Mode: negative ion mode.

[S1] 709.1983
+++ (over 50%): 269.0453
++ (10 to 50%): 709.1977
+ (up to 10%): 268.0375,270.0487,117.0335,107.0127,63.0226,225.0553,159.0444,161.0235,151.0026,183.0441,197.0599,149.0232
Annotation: C32H37O18-; most likely C32H38O18 as [M-H]-. No structure assigned. Energy setting: 27.5.
Candidates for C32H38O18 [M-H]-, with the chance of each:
CC1OC(OC2C(Oc3cc(O)c4c(=O)cc(-c5ccc(O)cc5)oc4c3)OC(COC3OCC(O)C(O)C3O)C(O)C2O)C(O)C(O)C1O (in silico) (0.09)
CC1OC(OCC2OC(Oc3cc(O)c4c(=O)cc(-c5ccc(O)cc5)oc4c3)C(OC3OCC(O)C(O)C3O)C(O)C2O)C(O)C(O)C1O (in silico) (0.03)
not listed (0.88)

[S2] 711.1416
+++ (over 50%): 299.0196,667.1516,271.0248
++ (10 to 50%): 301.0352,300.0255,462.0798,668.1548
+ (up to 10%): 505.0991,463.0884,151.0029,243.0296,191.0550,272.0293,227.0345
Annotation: Fragments: 667.1516 C29H31O18-, 301.0352 C15H9O7-. quercetin 3-O-(6''-malonyl-glucoside) 7-O-glucoside, O=C(O)CC(=O)OCC1OC(Oc2c(-c3ccc(O)c(O)c3)oc3cc(OC4OC(CO)C(O)C(O)C4O)cc(O)c3c2=O)C(O)C(O)C1O or a close isomer (C30H32O20, [M-H]-). Class: Flavonoids. Energy setting: 27.5.
Candidates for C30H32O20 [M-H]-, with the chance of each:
quercetin 3-O-(6''-malonyl-glucoside) 7-O-glucoside, O=C(O)CC(=O)OCC1OC(Oc2c(-c3ccc(O)c(O)c3)oc3cc(OC4OC(CO)C(O)C(O)C4O)cc(O)c3c2=O)C(O)C(O)C1O (0.16)
O=C(O)CC(=O)OCC1OC(Oc2c(-c3ccc(OC4OC(CO)C(O)C(O)C4O)c(O)c3)oc3cc(O)cc(O)c3c2=O)C(O)C(O)C1O (0.08)
not listed (0.76)

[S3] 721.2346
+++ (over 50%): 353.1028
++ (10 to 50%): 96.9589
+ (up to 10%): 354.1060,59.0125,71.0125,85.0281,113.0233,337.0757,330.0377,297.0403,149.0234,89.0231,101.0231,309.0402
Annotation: The ion is C34H41O17-. Energy setting: 27.5.

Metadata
Species named by the depositors: Wisteria sinensis
Mass spectrometer: Q Exactive
Project: Reference metabolome of Wisteria sinensis, several tissues, redundant spectra removed
